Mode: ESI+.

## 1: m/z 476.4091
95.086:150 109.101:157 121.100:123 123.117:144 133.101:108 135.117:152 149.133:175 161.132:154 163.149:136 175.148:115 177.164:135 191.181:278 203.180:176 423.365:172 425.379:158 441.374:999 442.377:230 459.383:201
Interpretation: Ion formula C30H54NO3+; adduct and structure open. (p = 1.00). It comes off at 12.4 min.
Assigned peaks: 459.383 C30H51O3+ (loss of NH3); 441.374 C30H49O2+ (loss of H2O + NH3); 423.365 C30H47O+ (loss of 2 H2O + NH3); 203.180 C15H23+; 191.181 C14H23+; 177.164 C13H21+; 175.148 C13H19+; 163.149 C12H19+; 161.132 C12H17+; 149.133 C11H17+; 135.117 C10H15+; 133.101 C10H13+; 123.117 C9H15+; 121.100 C9H13+; 109.101 C8H13+; 95.086 C7H11+

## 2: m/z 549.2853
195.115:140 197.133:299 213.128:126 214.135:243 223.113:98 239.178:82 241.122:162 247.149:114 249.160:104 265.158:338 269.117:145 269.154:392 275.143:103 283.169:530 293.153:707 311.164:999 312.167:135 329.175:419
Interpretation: Ion formula C33H41O7+; adduct and structure open. Class: Prenol lipids. (p = 0.94). It comes off at 12.2 min.
Assigned peaks: 329.175 C20H25O4+; 311.164 C20H23O3+; 293.153 C20H21O2+; 283.169 C19H23O2+; 275.143 C20H19O+; 269.154 C18H21O2+; 269.117 C17H17O3+; 265.158 C19H21O+; 247.149 C19H19+; 241.122 C16H17O2+; 239.178 C18H23+; 223.113 C16H15O+; 214.135 C15H18O+•; 213.128 C15H17O+; 197.133 C15H17+; 195.115 C15H15+

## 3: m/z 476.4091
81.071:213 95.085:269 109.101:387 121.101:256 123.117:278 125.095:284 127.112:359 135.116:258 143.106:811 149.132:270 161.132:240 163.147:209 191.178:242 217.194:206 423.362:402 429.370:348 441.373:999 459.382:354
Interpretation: Ion formula C30H54NO3+; adduct and structure open. (p = 1.00). It comes off at 12.2 min.
Assigned peaks: 459.382 C30H51O3+ (loss of NH3); 441.373 C30H49O2+ (loss of H2O + NH3); 429.370 C29H49O2+ (loss of CH5NO); 423.362 C30H47O+ (loss of 2 H2O + NH3); 217.194 C16H25+; 191.178 C14H23+; 163.147 C12H19+; 161.132 C12H17+; 149.132 C11H17+; 143.106 C8H15O2+; 135.116 C10H15+; 127.112 C8H15O+; 125.095 C8H13O+; 123.117 C9H15+; 121.101 C9H13+; 109.101 C8H13+; 95.085 C7H11+; 81.071 C6H9+

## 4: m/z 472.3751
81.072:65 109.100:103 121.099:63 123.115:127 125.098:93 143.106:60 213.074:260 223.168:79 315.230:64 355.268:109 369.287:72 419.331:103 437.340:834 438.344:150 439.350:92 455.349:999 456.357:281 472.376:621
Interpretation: Ion C30H50NO3+, likely [M+NH4]+ of C30H46O3; structure open. (p = 0.92). It comes off at 12.6 min.
Assigned peaks: 472.376 C30H50NO3+ (precursor); 456.357 C30H48O3+•; 455.349 C30H47O3+ (loss of NH3); 437.340 C30H45O2+ (loss of H2O + NH3); 419.331 C30H43O+ (loss of 2 H2O + NH3); 315.230 C21H31O2+; 223.168 C14H23O2+; 143.106 C8H15O2+

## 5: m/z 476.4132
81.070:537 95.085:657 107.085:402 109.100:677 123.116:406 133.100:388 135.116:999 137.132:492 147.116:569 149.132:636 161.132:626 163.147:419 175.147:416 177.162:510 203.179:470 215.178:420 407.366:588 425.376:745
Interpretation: Ion C30H54NO3+, likely [M+NH4]+ of C30H50O3; structure open. (p = 0.96). It comes off at 12.9 min.
Assigned peaks: 215.178 C16H23+; 203.179 C15H23+; 177.162 C13H21+; 175.147 C13H19+; 161.132 C12H17+; 149.132 C11H17+; 147.116 C11H15+; 137.132 C10H17+; 135.116 C10H15+; 123.116 C9H15+; 109.100 C8H13+; 107.085 C8H11+; 95.085 C7H11+; 81.070 C6H9+

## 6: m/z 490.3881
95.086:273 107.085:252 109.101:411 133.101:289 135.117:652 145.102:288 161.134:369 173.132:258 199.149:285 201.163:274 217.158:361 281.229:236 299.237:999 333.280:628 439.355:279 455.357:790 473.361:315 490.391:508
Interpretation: Ion C30H52NO4+, likely [M+NH4]+ of C30H48O4; structure open. (p = 0.91). It comes off at 12.3 min.
Assigned peaks: 490.391 C30H52NO4+ (precursor); 473.361 C30H49O4+ (loss of NH3); 333.280 C22H37O2+; 299.237 C21H31O+; 217.158 C15H21O+; 201.163 C15H21+; 199.149 C15H19+; 173.132 C13H17+; 145.102 C11H13+; 135.117 C10H15+; 133.101 C10H13+; 109.101 C8H13+; 107.085 C8H11+; 95.086 C7H11+

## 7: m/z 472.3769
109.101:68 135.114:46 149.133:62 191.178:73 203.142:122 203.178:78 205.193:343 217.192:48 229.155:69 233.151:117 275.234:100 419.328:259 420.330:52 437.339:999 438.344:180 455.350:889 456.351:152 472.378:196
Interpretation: Ion C30H50NO3+, likely [M+NH4]+ of C30H46O3; structure open. (p = 0.95). It comes off at 13.1 min.
Assigned peaks: 472.378 C30H50NO3+ (precursor); 455.350 C30H47O3+ (loss of NH3); 437.339 C30H45O2+ (loss of H2O + NH3); 419.328 C30H43O+ (loss of 2 H2O + NH3); 203.178 C15H23+; 203.142 C14H19O+; 149.133 C11H17+; 109.101 C8H13+

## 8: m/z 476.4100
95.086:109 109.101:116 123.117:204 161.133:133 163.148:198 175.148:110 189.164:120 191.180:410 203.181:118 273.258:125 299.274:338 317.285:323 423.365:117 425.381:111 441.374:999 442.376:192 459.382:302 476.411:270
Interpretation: Ion formula C30H54NO3+; adduct and structure open. (p = 1.00). It comes off at 12.4 min.
Assigned peaks: 476.411 C30H54NO3+ (precursor); 459.382 C30H51O3+ (loss of NH3); 441.374 C30H49O2+ (loss of H2O + NH3); 423.365 C30H47O+ (loss of 2 H2O + NH3); 317.285 C22H37O+; 299.274 C22H35+; 273.258 C20H33+; 191.180 C14H23+; 189.164 C14H21+; 175.148 C13H19+; 163.148 C12H19+; 161.133 C12H17+; 123.117 C9H15+; 109.101 C8H13+; 95.086 C7H11+

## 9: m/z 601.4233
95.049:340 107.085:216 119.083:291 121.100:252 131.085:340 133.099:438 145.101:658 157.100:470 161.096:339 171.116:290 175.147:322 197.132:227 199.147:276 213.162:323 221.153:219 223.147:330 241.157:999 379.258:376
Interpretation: Ion formula C40H57O4+; adduct and structure open. Class: Prenol lipids. (p = 1.00). It comes off at 12.8 min.
Assigned peaks: 241.157 C17H21O+; 223.147 C17H19+; 221.153 C14H21O2+; 199.147 C15H19+; 197.132 C15H17+; 175.147 C13H19+; 171.116 C13H15+; 161.096 C11H13O+; 145.101 C11H13+; 131.085 C10H11+; 107.085 C8H11+; 95.049 C6H7O+

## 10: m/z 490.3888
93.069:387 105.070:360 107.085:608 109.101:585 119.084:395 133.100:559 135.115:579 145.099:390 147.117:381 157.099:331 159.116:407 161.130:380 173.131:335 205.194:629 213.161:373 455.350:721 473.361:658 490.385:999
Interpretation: Ion formula C30H52NO4+; adduct and structure open. (p = 0.98). It comes off at 12.7 min.
Assigned peaks: 490.385 C30H52NO4+ (precursor); 473.361 C30H49O4+ (loss of NH3); 455.350 C30H47O3+ (loss of H2O + NH3); 205.194 C15H25+; 159.116 C12H15+; 147.117 C11H15+; 133.100 C10H13+; 119.084 C9H11+; 109.101 C8H13+; 107.085 C8H11+; 105.070 C8H9+; 93.069 C7H9+

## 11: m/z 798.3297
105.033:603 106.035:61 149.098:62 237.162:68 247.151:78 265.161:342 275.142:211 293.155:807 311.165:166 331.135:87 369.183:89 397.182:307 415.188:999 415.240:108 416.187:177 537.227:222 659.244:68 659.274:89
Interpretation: No confident match or formula. It comes off at 12.5 min.

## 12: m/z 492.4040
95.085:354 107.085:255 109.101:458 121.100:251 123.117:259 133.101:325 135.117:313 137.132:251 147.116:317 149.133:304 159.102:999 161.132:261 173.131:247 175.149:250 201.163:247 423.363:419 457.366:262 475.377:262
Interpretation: Best ion formula, uncertain: C30H54NO4+. (p = 0.85). It comes off at 12.1 min.
Assigned peaks: 475.377 C30H51O4+ (loss of NH3); 457.366 C30H49O3+ (loss of H2O + NH3); 201.163 C15H21+; 175.149 C13H19+; 173.131 C13H17+; 161.132 C12H17+; 159.102 C8H15O3+; 149.133 C11H17+; 147.116 C11H15+; 137.132 C10H17+; 135.117 C10H15+; 133.101 C10H13+; 123.117 C9H15+; 121.100 C9H13+; 109.101 C8H13+; 107.085 C8H11+; 95.085 C7H11+

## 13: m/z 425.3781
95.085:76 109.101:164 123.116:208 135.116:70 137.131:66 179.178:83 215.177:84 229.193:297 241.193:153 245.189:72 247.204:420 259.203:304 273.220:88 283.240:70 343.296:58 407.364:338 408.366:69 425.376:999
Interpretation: Ion formula C30H49O+; adduct and structure open. (p = 1.00). It comes off at 12.8 min.
Assigned peaks: 425.376 C30H49O+ (precursor); 407.364 C30H47+ (loss of H2O); 273.220 C19H29O+; 247.204 C17H27O+; 245.189 C17H25O+; 241.193 C18H25+; 229.193 C17H25+; 179.178 C13H23+; 137.131 C10H17+; 135.116 C10H15+; 123.116 C9H15+; 109.101 C8H13+; 95.085 C7H11+

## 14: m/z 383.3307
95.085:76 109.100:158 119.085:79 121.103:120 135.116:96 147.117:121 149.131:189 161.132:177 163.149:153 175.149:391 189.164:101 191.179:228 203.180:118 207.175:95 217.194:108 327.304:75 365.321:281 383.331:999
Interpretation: Ion formula C27H43O+; adduct and structure open. (p = 0.99). It comes off at 12.5 min.
Assigned peaks: 383.331 C27H43O+ (precursor); 365.321 C27H41+ (loss of H2O); 327.304 C24H39+ (loss of C3H4O); 217.194 C16H25+; 207.175 C14H23O+; 203.180 C15H23+; 191.179 C14H23+; 189.164 C14H21+; 175.149 C13H19+; 163.149 C12H19+; 161.132 C12H17+; 147.117 C11H15+; 135.116 C10H15+; 119.085 C9H11+; 109.100 C8H13+; 95.085 C7H11+

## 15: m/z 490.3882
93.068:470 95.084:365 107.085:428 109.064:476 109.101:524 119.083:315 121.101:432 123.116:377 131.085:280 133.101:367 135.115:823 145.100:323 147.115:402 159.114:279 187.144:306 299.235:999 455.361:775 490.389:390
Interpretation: Ion C30H52NO4+, likely [M+NH4]+ of C30H48O4; structure open. (p = 0.92). It comes off at 12.6 min.
Assigned peaks: 490.389 C30H52NO4+ (precursor); 299.235 C21H31O+; 133.101 C10H13+; 131.085 C10H11+; 123.116 C9H15+; 121.101 C9H13+; 109.101 C8H13+; 109.064 C7H9O+; 107.085 C8H11+; 95.084 C7H11+

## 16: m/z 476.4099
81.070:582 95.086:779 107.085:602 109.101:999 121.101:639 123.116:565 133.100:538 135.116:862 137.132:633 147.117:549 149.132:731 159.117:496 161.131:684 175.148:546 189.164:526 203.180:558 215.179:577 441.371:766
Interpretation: Ion formula C30H54NO3+; adduct and structure open. (p = 1.00). It comes off at 12.7 min.
Assigned peaks: 441.371 C30H49O2+ (loss of H2O + NH3); 215.179 C16H23+; 203.180 C15H23+; 189.164 C14H21+; 175.148 C13H19+; 161.131 C12H17+; 159.117 C12H15+; 149.132 C11H17+; 147.117 C11H15+; 137.132 C10H17+; 135.116 C10H15+; 133.100 C10H13+; 123.116 C9H15+; 121.101 C9H13+; 109.101 C8H13+; 107.085 C8H11+; 95.086 C7H11+; 81.070 C6H9+

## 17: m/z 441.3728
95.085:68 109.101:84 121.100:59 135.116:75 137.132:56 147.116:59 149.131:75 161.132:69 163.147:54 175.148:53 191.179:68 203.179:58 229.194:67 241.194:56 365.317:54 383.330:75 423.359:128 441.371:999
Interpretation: Ion formula C30H49O2+; adduct and structure open. (p = 0.99). It comes off at 12.9 min.
Assigned peaks: 441.371 C30H49O2+ (precursor); 423.359 C30H47O+ (loss of H2O); 383.330 C27H43O+ (loss of C3H6O); 241.194 C18H25+; 229.194 C17H25+; 203.179 C15H23+; 191.179 C14H23+; 175.148 C13H19+; 163.147 C12H19+; 161.132 C12H17+; 149.131 C11H17+; 147.116 C11H15+; 137.132 C10H17+; 135.116 C10H15+; 121.100 C9H13+; 109.101 C8H13+; 95.085 C7H11+

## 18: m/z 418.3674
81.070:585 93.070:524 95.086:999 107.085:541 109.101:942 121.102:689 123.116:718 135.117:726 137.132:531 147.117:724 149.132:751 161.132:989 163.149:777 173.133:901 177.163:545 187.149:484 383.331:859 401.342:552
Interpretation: Ion formula C27H48NO2+; adduct and structure open. (p = 1.00). It comes off at 12.2 min.
Assigned peaks: 401.342 C27H45O2+ (loss of NH3); 383.331 C27H43O+ (loss of H2O + NH3); 187.149 C14H19+; 177.163 C13H21+; 173.133 C13H17+; 163.149 C12H19+; 161.132 C12H17+; 149.132 C11H17+; 147.117 C11H15+; 137.132 C10H17+; 135.117 C10H15+; 123.116 C9H15+; 121.102 C9H13+; 109.101 C8H13+; 107.085 C8H11+; 95.086 C7H11+; 93.070 C7H9+; 81.070 C6H9+

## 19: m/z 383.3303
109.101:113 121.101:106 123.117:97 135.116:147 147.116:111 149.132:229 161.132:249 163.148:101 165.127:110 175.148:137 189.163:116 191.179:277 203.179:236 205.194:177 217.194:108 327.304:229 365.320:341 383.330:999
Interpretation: Ion formula C27H43O+; adduct and structure open. (p = 0.99). It comes off at 12.8 min.
Assigned peaks: 383.330 C27H43O+ (precursor); 365.320 C27H41+ (loss of H2O); 327.304 C24H39+ (loss of C3H4O); 217.194 C16H25+; 205.194 C15H25+; 203.179 C15H23+; 191.179 C14H23+; 189.163 C14H21+; 175.148 C13H19+; 165.127 C11H17O+; 163.148 C12H19+; 161.132 C12H17+; 149.132 C11H17+; 147.116 C11H15+; 135.116 C10H15+; 123.117 C9H15+; 121.101 C9H13+; 109.101 C8H13+

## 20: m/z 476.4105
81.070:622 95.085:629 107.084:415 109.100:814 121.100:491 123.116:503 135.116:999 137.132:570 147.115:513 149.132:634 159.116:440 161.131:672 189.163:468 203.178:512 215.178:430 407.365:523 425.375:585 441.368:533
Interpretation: Ion C30H54NO3+, likely [M+NH4]+ of C30H50O3; structure open. (p = 0.96). It comes off at 12.7 min.
Assigned peaks: 215.178 C16H23+; 203.178 C15H23+; 189.163 C14H21+; 159.116 C12H15+; 149.132 C11H17+; 137.132 C10H17+; 135.116 C10H15+; 123.116 C9H15+; 121.100 C9H13+; 109.100 C8H13+; 95.085 C7H11+; 81.070 C6H9+

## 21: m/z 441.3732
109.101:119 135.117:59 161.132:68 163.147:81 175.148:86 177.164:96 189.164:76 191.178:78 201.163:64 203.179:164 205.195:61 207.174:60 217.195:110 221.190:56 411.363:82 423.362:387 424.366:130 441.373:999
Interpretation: Ion formula C30H49O2+; adduct and structure open. (p = 1.00). It comes off at 12.1 min.
Assigned peaks: 441.373 C30H49O2+ (precursor); 423.362 C30H47O+ (loss of H2O); 411.363 C29H47O+ (loss of CH2O); 221.190 C15H25O+; 217.195 C16H25+; 207.174 C14H23O+; 205.195 C15H25+; 203.179 C15H23+; 201.163 C15H21+; 191.178 C14H23+; 189.164 C14H21+; 177.164 C13H21+; 175.148 C13H19+; 163.147 C12H19+; 161.132 C12H17+; 135.117 C10H15+; 109.101 C8H13+

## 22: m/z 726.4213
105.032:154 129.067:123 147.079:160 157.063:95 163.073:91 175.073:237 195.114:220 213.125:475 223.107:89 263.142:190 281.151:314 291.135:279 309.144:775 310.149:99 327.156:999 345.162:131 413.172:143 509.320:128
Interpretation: Not annotated. It comes off at 12.7 min.

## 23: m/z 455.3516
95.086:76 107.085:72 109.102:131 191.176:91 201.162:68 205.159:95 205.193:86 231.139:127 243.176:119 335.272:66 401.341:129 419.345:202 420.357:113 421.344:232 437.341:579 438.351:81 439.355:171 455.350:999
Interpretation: Ion formula C30H47O3+; adduct and structure open. (p = 0.98). It comes off at 12.2 min.
Assigned peaks: 455.350 C30H47O3+ (precursor); 438.351 C30H46O2+•; 437.341 C30H45O2+ (loss of H2O); 401.341 C27H45O2+ (loss of C3H2O); 335.272 C25H35+; 243.176 C17H23O+; 231.139 C15H19O2+; 205.159 C14H21O+; 109.102 C8H13+; 107.085 C8H11+; 95.086 C7H11+

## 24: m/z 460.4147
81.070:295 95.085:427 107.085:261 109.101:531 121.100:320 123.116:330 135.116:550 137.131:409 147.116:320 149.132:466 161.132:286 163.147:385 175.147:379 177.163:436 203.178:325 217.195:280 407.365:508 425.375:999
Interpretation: Ion C30H54NO2+, likely [M+NH4]+ of C30H50O2; structure open. (p = 0.95). It comes off at 13.0 min.
Assigned peaks: 425.375 C30H49O+ (loss of H2O + NH3); 407.365 C30H47+ (loss of 2 H2O + NH3); 217.195 C16H25+; 203.178 C15H23+; 177.163 C13H21+; 161.132 C12H17+; 149.132 C11H17+; 147.116 C11H15+; 135.116 C10H15+; 123.116 C9H15+; 121.100 C9H13+; 109.101 C8H13+; 107.085 C8H11+; 95.085 C7H11+; 81.070 C6H9+
Structure candidates for C30H50O2 [M+NH4]+, most likely first: 0.10 diepoxysqualene, CC(=CCCC=C(C)CCC=C(C)CCC1OC1(C)C)CCC=C(C)CCC1OC1(C)C; 0.04 CC(=CCCC=C(C)CCC1OC1(C)C)CCC=C(C)CCC=C(C)CCC1OC1(C)C; 0.03 Lup-20(29)-ene-2alpha,3beta-diol, C=C(C)C1CCC2(C)CCC3(C)C(CCC4C5(C)CC(O)C(O)C(C)(C)C5CCC43C)C12; 0.83 not listed

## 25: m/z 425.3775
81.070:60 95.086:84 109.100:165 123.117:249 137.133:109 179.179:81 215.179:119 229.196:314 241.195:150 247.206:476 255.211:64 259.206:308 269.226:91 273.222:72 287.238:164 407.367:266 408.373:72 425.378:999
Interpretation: Ion formula C30H49O+; adduct and structure open. (p = 1.00). It comes off at 12.3 min.
Assigned peaks: 425.378 C30H49O+ (precursor); 407.367 C30H47+ (loss of H2O); 287.238 C20H31O+; 273.222 C19H29O+; 269.226 C20H29+; 259.206 C18H27O+; 255.211 C19H27+; 247.206 C17H27O+; 241.195 C18H25+; 229.196 C17H25+; 215.179 C16H23+; 179.179 C13H23+; 137.133 C10H17+; 123.117 C9H15+; 109.100 C8H13+; 95.086 C7H11+; 81.070 C6H9+

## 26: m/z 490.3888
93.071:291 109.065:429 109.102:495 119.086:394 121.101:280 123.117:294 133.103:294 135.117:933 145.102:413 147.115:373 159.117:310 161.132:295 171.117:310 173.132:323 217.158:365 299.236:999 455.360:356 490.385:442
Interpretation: Ion C30H52NO4+, likely [M+NH4]+ of C30H48O4; structure open. (p = 0.93). It comes off at 12.6 min.
Assigned peaks: 490.385 C30H52NO4+ (precursor); 299.236 C21H31O+; 217.158 C15H21O+; 173.132 C13H17+; 171.117 C13H15+; 161.132 C12H17+; 159.117 C12H15+; 145.102 C11H13+; 135.117 C10H15+; 123.117 C9H15+; 121.101 C9H13+; 119.086 C9H11+; 109.102 C8H13+; 109.065 C7H9O+

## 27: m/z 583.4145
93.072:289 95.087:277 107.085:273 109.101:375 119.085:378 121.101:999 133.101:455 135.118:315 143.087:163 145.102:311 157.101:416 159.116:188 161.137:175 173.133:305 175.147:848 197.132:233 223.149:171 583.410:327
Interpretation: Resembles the [M+H]+ spectrum of Astaxanthin (CC(C=CC=C(C)C=CC1C(C)C(=O)C(=O)CC1(C)C)=CC=CC=C(C)C=CC=C(C)C=CC1C(C)C(=O)C(=O)CC1(C)C, m/z 597.3938); the precursor differs by +H2 -O. Formula C40H54O3, [M+H]+. The formula is firmer than the structure. It comes off at 12.9 min.
Assigned peaks: 583.410 C40H55O3+ (precursor); 223.149 C17H19+; 197.132 C15H17+; 175.147 C13H19+; 173.133 C13H17+; 159.116 C12H15+; 157.101 C12H13+; 145.102 C11H13+; 143.087 C11H11+; 135.118 C10H15+; 133.101 C10H13+; 121.101 C9H13+; 119.085 C9H11+; 109.101 C8H13+; 107.085 C8H11+

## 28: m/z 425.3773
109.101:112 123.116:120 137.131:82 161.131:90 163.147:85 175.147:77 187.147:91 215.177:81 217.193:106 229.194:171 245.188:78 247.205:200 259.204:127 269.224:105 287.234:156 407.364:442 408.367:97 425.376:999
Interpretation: Ion formula C30H49O+; adduct and structure open. (p = 1.00). It comes off at 12.6 min.
Assigned peaks: 425.376 C30H49O+ (precursor); 407.364 C30H47+ (loss of H2O); 259.204 C18H27O+; 247.205 C17H27O+; 245.188 C17H25O+; 229.194 C17H25+; 217.193 C16H25+; 163.147 C12H19+; 137.131 C10H17+; 123.116 C9H15+; 109.101 C8H13+

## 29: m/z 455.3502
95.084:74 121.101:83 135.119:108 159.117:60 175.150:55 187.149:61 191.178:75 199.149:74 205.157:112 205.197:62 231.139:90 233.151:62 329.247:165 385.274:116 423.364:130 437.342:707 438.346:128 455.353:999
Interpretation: Ion formula C30H47O3+; adduct and structure open. (p = 0.99). It comes off at 12.3 min.
Assigned peaks: 455.353 C30H47O3+ (precursor); 437.342 C30H45O2+ (loss of H2O); 385.274 C25H37O3+ (loss of C5H10); 329.247 C22H33O2+; 231.139 C15H19O2+; 205.157 C14H21O+; 199.149 C15H19+; 187.149 C14H19+; 159.117 C12H15+; 121.101 C9H13+

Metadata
Organism or sample type: Euphorbia cyparissias
Mass spectrometer: Maxis II q-TOF
Preparation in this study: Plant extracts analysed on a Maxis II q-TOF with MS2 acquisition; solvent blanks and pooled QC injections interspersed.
Data set: Various plant parts
